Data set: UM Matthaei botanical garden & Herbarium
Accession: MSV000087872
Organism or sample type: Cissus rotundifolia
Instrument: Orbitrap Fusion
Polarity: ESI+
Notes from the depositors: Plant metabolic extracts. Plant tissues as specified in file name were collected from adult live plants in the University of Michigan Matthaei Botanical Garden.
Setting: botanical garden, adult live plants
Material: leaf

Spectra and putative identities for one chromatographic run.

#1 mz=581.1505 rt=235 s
strong (>30%): 299.0551 [C16H11O6+] 329.0654 [C17H13O7+] 353.0651 [C19H13O7+] 383.0754 [C20H15O8+] 413.0863 [C21H17O9+] 431.0974 [C21H19O10+] 449.1074 [C21H21O11+]
medium (5-30%): 73.0290 [C3H5O2+] 339.0870 [C19H15O6+] 395.0764
Call: Composition C26H29O15+; not identified further. Class: Flavonoids.

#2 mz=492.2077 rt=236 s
strong (>30%): 73.0291 [C3H5O2+] 85.0289 [C4H5O2+] 97.0287 [C5H5O2+] 115.0392 [C5H7O3+] 133.0497 [C5H9O4+] 145.0494 [C6H9O4+] 153.0546 [C8H9O3+]
medium (5-30%): 127.0391 [C6H7O3+] 163.0601 [C6H11O5+] 241.0711 [C11H13O6+]
Call: C21H34NO12+; most likely C21H30O12 as [M+NH4]+. No structure assigned.

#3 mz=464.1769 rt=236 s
strong (>30%): 73.0291 [C3H5O2+] 85.0289 [C4H5O2+] 97.0288 [C5H5O2+] 115.0392 [C5H7O3+] 127.0391 [C6H7O3+] 133.0496 [C5H9O4+] 145.0495 [C6H9O4+] 153.0546 [C8H9O3+]
medium (5-30%): 69.0342 [C4H5O+] 163.0601 [C6H11O5+]
Call: Neutral formula C19H26O12 ([M+NH4]+); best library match Gaultherin, SMILES COC(=O)c1ccccc1OC1OC(COC2OCC(O)C(O)C2O)C(O)C(O)C1O. A positional isomer or stereoisomer could give the same spectrum. Belongs to Organooxygen compounds.

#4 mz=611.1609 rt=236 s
strong (>30%): 299.0548 [C16H11O6+] 329.0654 [C17H13O7+] 353.0654 [C19H13O7+] 383.0760 [C20H15O8+] 395.0758 413.0865 [C21H17O9+] 431.0971 [C21H19O10+] 449.1078 [C21H21O11+]
medium (5-30%): 377.0655 465.1033 [C21H21O12+]
Call: Composition C27H31O16+; not identified further. Class: Flavonoids.

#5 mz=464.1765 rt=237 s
strong (>30%): 73.0291 [C3H5O2+] 85.0289 [C4H5O2+] 97.0288 [C5H5O2+] 115.0392 [C5H7O3+] 133.0496 [C5H9O4+] 145.0495 [C6H9O4+] 153.0546 [C8H9O3+]
medium (5-30%): 69.0342 [C4H5O+] 127.0390 [C6H7O3+] 163.0602 [C6H11O5+]
Call: C19H26O12, seen as [M+NH4]+. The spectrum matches Gaultherin, COC(=O)c1ccccc1OC1OC(COC2OCC(O)C(O)C2O)C(O)C(O)C1O (MSI level 2). No standard was run, so an isomer is possible.

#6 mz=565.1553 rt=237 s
strong (>30%): 325.0711 [C18H13O6+] 379.0796 391.0817 409.0916 427.1016 [C22H19O9+] 511.1234 [C26H23O11+ (loss of 3 H2O)]
medium (5-30%): 337.0708 [C19H13O6+] 349.0695 481.1111 529.1359 [C26H25O12+ (loss of 2 H2O)]
Call: Isoschaftoside, C26H28O14, [M+H]+, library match (level 2). SMILES O=c1cc(-c2ccc(O)cc2)oc2c(C3OC(CO)C(O)C(O)C3O)c(O)c(C3OCC(O)C(O)C3O)c(O)c12 The spectrum does not separate it from Schaftoside (O=c1cc(-c2ccc(O)cc2)oc2c(C3OCC(O)C(O)C3O)c(O)c(C3OC(CO)C(O)C(O)C3O)c(O)c12). Belongs to Flavonoids.

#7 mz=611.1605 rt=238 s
strong (>30%): 299.0551 [C16H11O6+] 329.0654 [C17H13O7+] 353.0655 [C19H13O7+] 383.0758 [C20H15O8+] 413.0862 [C21H17O9+] 431.0975 [C21H19O10+] 449.1074 [C21H21O11+]
medium (5-30%): 303.0499 [C15H11O7+] 395.0762 465.1012
Call: Composition C27H31O16+; not identified further. Class: Flavonoids.

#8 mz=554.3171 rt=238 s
strong (>30%): 177.1637 [C13H21+] 213.1848 [C13H25O2+]
medium (5-30%): 85.0289 [C4H5O2+] 121.1014 [C9H13+] 145.0496 [C6H9O4+] 195.1744 [C13H23O+]
weak (<5%): 95.0860 99.0809 [C6H11O+] 107.0860 127.0391
Call: C25H48NO12+; most likely C25H44O12 as [M+NH4]+. No structure assigned.

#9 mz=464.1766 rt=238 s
strong (>30%): 85.0289 [C4H5O2+] 115.0392 [C5H7O3+] 133.0498 [C5H9O4+] 145.0493 [C6H9O4+] 153.0546 [C8H9O3+]
medium (5-30%): 57.0342 [C3H5O+] 69.0343 [C4H5O+] 73.0290 [C3H5O2+] 97.0289 [C5H5O2+] 127.0392 [C6H7O3+]
Call: Composition C19H30NO12+; not identified further.

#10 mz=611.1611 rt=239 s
strong (>30%): 303.0497 [C15H11O7+] 329.0656 [C17H13O7+]
medium (5-30%): 85.0290 [C4H5O2+] 299.0546 [C16H11O6+] 353.0653 [C19H13O7+] 383.0758 395.0756 413.0875 [C21H17O9+] 431.0975 [C21H19O10+] 449.1079 [C21H21O11+]
Call: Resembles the [M+H]+ spectrum of Kaempferol-3-O-glucosyl(1-2)rhamnoside (CC1OC(Oc2c(-c3ccc(O)cc3)oc3cc(O)cc(O)c3c2=O)C(OC2OC(CO)C(O)C(O)C2O)C(O)C1O, m/z 595.1657); the precursor differs by +O. Ion C27H31O16+, neutral C27H30O16. Probably an extra oxygen (hydroxylated or oxidized form); the site is not known. The formula is firmer than the structure.

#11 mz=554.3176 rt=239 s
strong (>30%): 177.1637 [C13H21+] 213.1849 [C13H25O2+]
medium (5-30%): 85.0289 [C4H5O2+] 121.1016 [C9H13+] 145.0497 [C6H9O4+] 195.1747 [C13H23O+]
weak (<5%): 225.0061 236.9956 249.8809 327.1364
Call: C25H48NO12+; most likely C25H44O12 as [M+NH4]+. No structure assigned.

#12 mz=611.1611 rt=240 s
strong (>30%): 299.0551 [C16H11O6+] 303.0497 [C15H11O7+] 329.0654 [C17H13O7+] 353.0656 [C19H13O7+] 383.0767 [C20H15O8+] 395.0752 413.0880 [C21H17O9+] 431.0978 [C21H19O10+] 449.1078 [C21H21O11+] 465.1022 [C21H21O12+]
Call: Composition C27H31O16+; not identified further. Class: Flavonoids.

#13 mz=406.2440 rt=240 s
strong (>30%): 173.1325 [C13H17+] 191.1430 [C13H19O+] 227.1642 [C13H23O3+]
medium (5-30%): 95.0860 [C7H11+] 105.0702 [C8H9+] 121.0283 [C7H5O2+] 121.1014 [C9H13+] 161.1325 [C12H17+] 163.1482 [C12H19+] 209.1534 [C13H21O2+]
Call: C19H36NO8+; most likely C19H32O8 as [M+NH4]+. No structure assigned. Class: Prenol lipids.
Candidates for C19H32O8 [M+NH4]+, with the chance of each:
- CC(=O)CCC1=C(C)C(OC2OC(CO)C(O)C(O)C2O)C(O)CC1(C)C, p=20%
- none of these, p=80%

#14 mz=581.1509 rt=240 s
strong (>30%): 287.0547 [C15H11O6+] 329.0654 [C17H13O7+] 431.0972 [C21H19O10+] 449.1075 [C21H21O11+]
medium (5-30%): 299.0543 [C16H11O6+] 311.0547 [C17H11O6+] 353.0657 [C19H13O7+] 383.0782 413.0866 [C21H17O9+] 581.1464 [C26H29O15+ (precursor)]
Call: Composition C26H29O15+; not identified further.

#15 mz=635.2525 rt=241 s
strong (>30%): 473.1994 [C20H34NaO11+] 635.2518 [C26H44NaO16+ (precursor)]
medium (5-30%): 311.1469 [C14H24NaO6+] 411.1988 [C19H32NaO8+]
weak (<5%): 203.0529 [C6H12NaO6+] 249.1452 293.1355 [C14H22NaO5+] 455.1860 497.3344
Call: C26H44NaO16+; most likely C26H44O16 as [M+Na]+. No structure assigned.
Candidates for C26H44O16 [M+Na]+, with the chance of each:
- CC(CC=CCC(C)C(CC(=O)O)OC1OC(CO)C(O)C(O)C1O)C(CC(=O)O)OC1OC(CO)C(O)C(O)C1O, p=19%
- none of these, p=81%

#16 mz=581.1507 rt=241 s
strong (>30%): 287.0548 [C15H11O6+] 329.0652 [C17H13O7+] 431.0972 [C21H19O10+] 449.1076 [C21H21O11+]
medium (5-30%): 299.0544 [C16H11O6+] 311.0551 [C17H11O6+] 353.0656 [C19H13O7+] 383.0748 395.0762 413.0862 [C21H17O9+]
Call: Composition C26H29O15+; not identified further. Class: Flavonoids.

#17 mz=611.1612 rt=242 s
strong (>30%): 329.0651 [C17H13O7+] 431.0957 449.1073 [C21H21O11+]
medium (5-30%): 287.0555 [C15H11O6+] 299.0544 [C16H11O6+] 353.0636 383.0763 [C20H15O8+] 395.0769 413.0870 [C21H17O9+] 465.1028
Call: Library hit: O=c1cc(-c2ccc(O)c(O)c2)oc2c(C3OC(CO)C(O)C(O)C3OC3OC(CO)C(O)C(O)C3O)c(O)cc(O)c12; C27H30O16; [M+H]+. Stereochemistry is not determined. Belongs to Phenylpropanoids and polyketides / Flavonoids.

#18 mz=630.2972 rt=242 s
strong (>30%): 217.1221 [C14H17O2+] 235.1328 [C14H19O3+] 253.1432 [C14H21O4+]
medium (5-30%): 121.0649 [C8H9O+] 157.0860 [C8H13O3+] 193.1217 [C12H17O2+] 207.1369 211.1329 [C12H19O3+] 271.1539 [C14H23O5+] 289.1650 [C14H25O6+]
Call: C26H48NO16+; most likely C26H44O16 as [M+NH4]+. No structure assigned.
Candidates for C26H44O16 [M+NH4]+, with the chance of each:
- CC(CC=CCC(C)C(CC(=O)O)OC1OC(CO)C(O)C(O)C1O)C(CC(=O)O)OC1OC(CO)C(O)C(O)C1O, p=16%
- none of these, p=84%

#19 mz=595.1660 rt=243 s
strong (>30%): 329.0654 [C17H13O7+] 431.0972 [C21H19O10+] 449.1077 [C21H21O11+]
medium (5-30%): 283.0600 [C16H11O5+] 313.0705 [C17H13O6+] 337.0702 [C19H13O6+] 367.0811 [C20H15O7+] 413.0869 [C21H17O9+] 415.1018 [C21H19O9+] 595.1652 [C27H31O15+ (precursor)]
Call: Composition C27H31O15+; not identified further.

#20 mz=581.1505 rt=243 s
strong (>30%): 287.0547 [C15H11O6+] 329.0656 [C17H13O7+] 431.0975 [C21H19O10+] 449.1075 [C21H21O11+]
medium (5-30%): 299.0547 [C16H11O6+] 311.0542 [C17H11O6+] 353.0657 [C19H13O7+] 383.0762 [C20H15O8+] 395.0763 413.0862 [C21H17O9+]
Call: Composition C26H29O15+; not identified further. Class: Flavonoids.
